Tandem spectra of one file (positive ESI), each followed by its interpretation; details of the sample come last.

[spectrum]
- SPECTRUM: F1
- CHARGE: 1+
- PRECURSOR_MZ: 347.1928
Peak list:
60.045 19 "C2H6NO+"
84.045 4 "C4H6NO+"
86.097 19 "C5H12N+"
88.039 6 "C3H6NO2+"
106.050 100 "C3H8NO3+"
107.054 2
129.066 5 "C5H9N2O2+"
141.066 4 "C6H9N2O2+"
149.060 2
197.129 67 "C10H17N2O2+ (loss of C4H10N2O4)"
198.132 5
201.124 2
225.124 12 "C11H17N2O3+ (loss of C3H10N2O3)"
312.155 9 "C14H22N3O5+ (loss of H2O + NH3)"
Assignment: C14H27N4O6+; most likely C14H23N3O6 as [M+NH4]+. No structure assigned. Estimated probability 0.98. RT = 1.4 min.
Chance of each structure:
- Gln-Ile-Ser, CCC(C)C(NC(=O)C(N)CCC(N)=O)C(=O)NC(CO)C(=O)O as [M+H]+ (5%)
- Gln-Leu-Ser, CC(C)CC(NC(=O)C(N)CCC(N)=O)C(=O)NC(CO)C(=O)O as [M+H]+ (5%)
- CC(C)CC(NC(=O)C1CCC(=O)N1)C(=O)NC(CO)C(=O)O as [M+NH4]+ (in silico) (4%)
- other (86%)

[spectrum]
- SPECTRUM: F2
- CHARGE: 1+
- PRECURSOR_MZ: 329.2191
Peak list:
72.081 28 "C4H10N+"
86.097 23 "C5H12N+"
129.103 100 "C6H13N2O+"
130.106 5
173.129 5 "C8H17N2O2+ (loss of C7H12N2O2)"
196.109 4 "C9H14N3O2+ (loss of C6H15NO2)"
198.124 5 "C9H16N3O2+ (loss of C6H13NO2)"
216.135 23 "C9H18N3O3+ (loss of C6H11NO)"
226.119 3
Assignment: C15H29N4O4+; most likely C15H28N4O4 as [M+H]+. No structure assigned. Estimated probability 0.99. RT = 1.8 min.
Chance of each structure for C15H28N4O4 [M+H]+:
- CCC(C)C(N)C(=O)NC(CO)C(=O)N1CCCC1C(=O)NC (in silico) (11%)
- other (89%)

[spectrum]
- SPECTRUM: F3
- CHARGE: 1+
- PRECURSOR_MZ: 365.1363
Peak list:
71.878 4
204.207 4
243.099 19 "C13H16NaO3+ (loss of C7H6O2)"
365.136 100 "precursor"
Assignment: Ion formula C20H22NaO5+; adduct and structure open. Estimated probability 0.93. RT = 6.0 min

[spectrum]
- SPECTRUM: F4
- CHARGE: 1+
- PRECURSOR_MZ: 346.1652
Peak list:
55.055 4 "C4H7+"
57.071 5 "C4H9+"
69.070 8 "C5H9+"
71.049 6 "C4H7O+"
95.086 6 "C7H11+"
97.065 18 "C6H9O+"
99.044 24 "C5H7O2+"
101.060 7 "C5H9O2+"
109.101 8 "C8H13+"
113.060 10 "C6H9O2+"
123.081 12 "C8H11O+"
123.117 6 "C9H15+"
149.060 100 "C9H9O2+ (loss of C10H15NO3)"
150.064 5
175.111 6
202.979 6
232.115 6
332.394 6
342.815 6
Assignment: Ion formula C19H24NO5+; adduct and structure open. Estimated probability 0.99. RT = 5.3 min

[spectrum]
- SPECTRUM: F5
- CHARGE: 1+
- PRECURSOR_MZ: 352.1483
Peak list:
65.973 3
70.066 6 "C4H8N+"
71.912 5
106.027 4
128.032 100 "C3H7NNaO3+"
150.873 4
219.110 29 "C10H16N2NaO2+ (loss of C4H7NO4)"
247.106 48 "C11H16N2NaO3+ (loss of C3H7NO3)"
265.116 11 "C11H18N2NaO4+ (loss of C3H5NO2)"
290.149 7 "C13H21N3NaO3+ (loss of CH2O3)"
334.139 20 "C14H21N3NaO5+ (loss of H2O)"
335.142 4
352.149 60 "precursor"
Assignment: C14H23N3NaO6+; most likely C14H23N3O6 as [M+Na]+. No structure assigned. Estimated probability 0.98. RT = 1.5 min

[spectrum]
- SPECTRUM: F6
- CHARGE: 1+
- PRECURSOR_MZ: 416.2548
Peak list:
106.065 10 "C7H8N+"
132.045 7 "C8H6NO+"
150.055 100 "C8H8NO2+"
151.059 13
206.118 7 "C12H16NO2+"
269.092 2
Assignment: C23H34N3O4+; most likely C23H30N2O4 as [M+NH4]+. No structure assigned. Class: Benzene and substituted derivatives. Estimated probability 0.97. RT = 6.3 min.
Chance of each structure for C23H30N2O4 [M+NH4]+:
- CC(C)COC(=O)Nc1ccc(Cc2ccc(NC(=O)OCC(C)C)cc2)cc1 (10%)
- CC(C)(C)OC(=O)Nc1ccc(Cc2ccc(NC(=O)OC(C)(C)C)cc2)cc1 (9%)
- CCC(C)OC(=O)Nc1ccc(Cc2ccc(NC(=O)OC(C)CC)cc2)cc1 (6%)
- CCCCOC(=O)Nc1ccc(Cc2ccc(NC(=O)OCCCC)cc2)cc1 (5%)
- CC(C)(C)OC(=O)c1cc(Cc2ccc(N)c(C(=O)OC(C)(C)C)c2)ccc1N (3%)
- other (67%)

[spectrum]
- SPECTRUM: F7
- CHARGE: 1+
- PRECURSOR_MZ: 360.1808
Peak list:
55.055 2
71.050 3
95.086 5 "C7H11+"
97.065 10 "C6H9O+"
99.044 10 "C5H7O2+"
105.034 35 "C7H5O+"
106.037 4
109.102 4
111.080 3
113.060 4 "C6H9O2+"
123.081 3
137.096 3
149.060 30 "C9H9O2+"
150.063 3
163.076 100 "C10H11O2+ (loss of C10H15NO3)"
164.079 14
222.180 3
Assignment: Ion formula C20H26NO5+; adduct and structure open. Estimated probability 1.00. RT = 5.3 min

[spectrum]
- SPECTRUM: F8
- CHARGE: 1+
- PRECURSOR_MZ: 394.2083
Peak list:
55.055 7 "C4H7+"
57.070 24 "C4H9+"
69.070 37 "C5H9+"
71.086 17 "C5H11+"
74.006 100 "C2H4NS+"
83.086 27 "C6H11+"
84.045 6 "C4H6NO+"
85.101 14 "C6H13+"
95.085 8 "C7H11+"
97.101 47 "C7H13+"
105.001 26 "C3H5O2S+"
109.101 9 "C8H13+"
111.117 31 "C8H15+"
118.962 15 "C3H3OS2+"
120.012 25 "C3H6NO2S+"
120.978 29 "C3H5OS2+"
123.081 8 "C8H11O+"
136.973 11 "C3H5O2S2+"
162.004 29 "C5H8NOS2+"
180.015 13 "C5H10NO2S2+"
199.152 8 "C12H23S+ (loss of C6H13NO4S)"
208.010 10 "C6H10NO3S2+ (loss of C12H26O)"
Assignment: C18H36NO4S2+; most likely C18H35NO4S2 as [M+H]+. No structure assigned. Estimated probability 0.97. RT = 5.5 min.
Chance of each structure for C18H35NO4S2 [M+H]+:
- CCCCCCCCCCCCOC(=O)CCSSCC(N)C(=O)O (in silico) (20%)
- other (80%)

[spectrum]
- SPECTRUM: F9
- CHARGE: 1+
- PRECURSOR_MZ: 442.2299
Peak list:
70.065 100 "C4H8N+"
72.081 12 "C4H10N+"
86.060 32 "C4H8NO+"
99.092 6 "C5H11N2+"
113.071 5 "C5H9N2O+"
115.087 11 "C5H11N2O+"
127.087 18 "C6H11N2O+"
129.103 14 "C6H13N2O+"
143.082 17 "C6H11N2O2+"
155.082 27 "C7H11N2O2+"
169.134 84 "C9H17N2O+"
171.077 78 "C7H11N2O3+"
175.108 9 "C7H15N2O3+"
183.077 7 "C8H11N2O3+"
197.129 50 "C10H17N2O2+"
226.156 11 "C11H20N3O2+"
237.135 8
254.153 9
268.130 24 "C12H18N3O4+ (loss of C7H14N2O3)"
272.161 53 "C12H22N3O4+ (loss of C7H10N2O3)"
329.191 15
339.203 40 "C16H27N4O4+ (loss of C3H5NO3)"
Assignment: C19H32N5O7+; most likely C19H31N5O7 as [M+H]+. No structure assigned. Estimated probability 1.00. RT = 0.6 min

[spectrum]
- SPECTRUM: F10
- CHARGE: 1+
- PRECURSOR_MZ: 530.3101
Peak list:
70.065 7 "C4H8N+"
72.081 3
83.061 4 "C4H7N2+"
84.081 11 "C5H10N+"
110.072 84 "C5H8N3+"
120.081 7 "C8H10N+"
129.102 69 "C6H13N2O+"
138.067 9 "C6H8N3O+"
147.113 6 "C6H15N2O2+"
166.061 4 "C7H8N3O2+"
212.118 18 "C13H14N3+"
229.154 5
240.113 7 "C14H14N3O+"
242.151 3
246.182 18 "C11H24N3O3+"
257.140 100 "C14H17N4O+"
258.142 10
276.172 13 "C15H22N3O2+"
285.135 83 "C15H17N4O2+"
286.136 4
294.182 4 "C15H24N3O3+"
316.143 4
Assignment: C26H40N7O5+; most likely C26H39N7O5 as [M+H]+. No structure assigned. Estimated probability 0.98. RT = 1.0 min.
Chance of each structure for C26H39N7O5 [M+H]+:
- CC(C)C(NC(=O)C(CCCCN)NC(=O)C(Cc1ccccc1)NC(=O)C(N)Cc1cnc[nH]1)C(=O)O (in silico) (9%)
- CC(C)C(NC(=O)C(CCCCN)NC(=O)C(Cc1cnc[nH]1)NC(=O)C(N)Cc1ccccc1)C(=O)O (in silico) (4%)
- other (87%)

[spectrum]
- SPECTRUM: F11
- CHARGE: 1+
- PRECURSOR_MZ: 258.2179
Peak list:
86.097 100 "C5H12N+ (loss of C8H16N2O2)"
87.100 3
145.134 33 "C7H17N2O+ (loss of C6H11NO)"
199.181 39 "C11H23N2O+ (loss of C2H5NO)"
200.184 3
227.175 4
Assignment: C13H28N3O2+; most likely C13H27N3O2 as [M+H]+. No structure assigned. Estimated probability 0.99. RT = 2.0 min.
Chance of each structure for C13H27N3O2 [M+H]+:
- CNC(=O)C(CC(C)C)NC(=O)C(N)CC(C)C (10%)
- CNC(=O)C(NC(=O)C(N)CC(C)C)C(C)(C)C (4%)
- other (86%)

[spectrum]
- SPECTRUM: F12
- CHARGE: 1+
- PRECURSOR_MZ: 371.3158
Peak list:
55.055 6 "C4H7+"
57.070 17 "C4H9+"
69.070 2
71.086 26 "C5H11+"
83.049 7 "C5H7O+"
95.086 2
101.060 62 "C5H9O2+"
111.044 92 "C6H7O2+"
112.048 3
123.042 4
123.081 4
129.055 100 "C6H9O3+"
130.059 4
147.066 44 "C6H11O4+"
148.069 4
209.079 2
223.095 2
Assignment: [M+H]+, C22H42O4, C(CC)CC(CC)COC(=O)CCCCC(=O)OCC(CC)CCCC, Di(2-ethylhexyl) adipate [level 2]. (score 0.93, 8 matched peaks). RT = 8.1 min

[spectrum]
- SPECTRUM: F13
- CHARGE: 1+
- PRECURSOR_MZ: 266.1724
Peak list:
54.025 5
59.050 11 "C3H7O+"
66.958 7
105.034 16 "C7H5O+ (loss of C6H20NNaO2)"
123.081 9 "C8H11O+ (loss of C5H14NNaO2)"
139.885 7
163.076 19
171.803 9
193.084 7 "C9H14NaO3+ (loss of C4H11N)"
207.136 33 "C11H20NaO2+ (loss of C2H5NO)"
208.139 9
266.173 100 "precursor"
Assignment: C13H25NNaO3+; most likely C13H25NO3 as [M+Na]+. No structure assigned. Class: Fatty Acyls. Another ion of the same compound would help confirm this. Estimated probability 0.92. RT = 4.0 min

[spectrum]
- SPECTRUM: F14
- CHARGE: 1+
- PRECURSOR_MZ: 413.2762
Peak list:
70.066 14 "C4H8N+"
72.081 4 "C4H10N+"
81.105 3
84.081 2
86.097 67 "C5H12N+"
91.945 2
116.071 100 "C5H10NO2+"
117.074 5
118.078 2
120.081 4
152.112 3
185.129 3
187.108 70 "C8H15N2O3+"
199.181 91 "C11H23N2O+"
227.176 85 "C12H23N2O2+ (loss of C8H14N2O3)"
228.179 9
298.213 3
344.655 3
Assignment: C20H37N4O5+; most likely C20H36N4O5 as [M+H]+. No structure assigned. Estimated probability 0.98. RT = 2.5 min.
Chance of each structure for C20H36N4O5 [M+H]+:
- CC(C)CC(N)C(=O)NC(CC(C)C)C(=O)NC(C)C(=O)N1CCCC1C(=O)O (18%)
- CCC(C)C(N)C(=O)NC(CC(C)C)C(=O)NC(C)C(=O)N1CCCC1C(=O)O (4%)
- CCC(C)C(NC(=O)C(N)CC(C)C)C(=O)NC(C)C(=O)N1CCCC1C(=O)O (in silico) (4%)
- other (74%)

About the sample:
Organism or sample type: Homo sapiens
MS platform: Q Exactive
Study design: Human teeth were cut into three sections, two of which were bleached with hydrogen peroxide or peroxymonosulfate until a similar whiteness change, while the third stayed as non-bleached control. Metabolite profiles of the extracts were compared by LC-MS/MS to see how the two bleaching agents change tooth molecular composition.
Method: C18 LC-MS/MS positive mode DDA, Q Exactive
Treatment: no bleaching (control)
Material: tooth crown (enamel and dentin)
Project: phase 3 300 human teeth samples
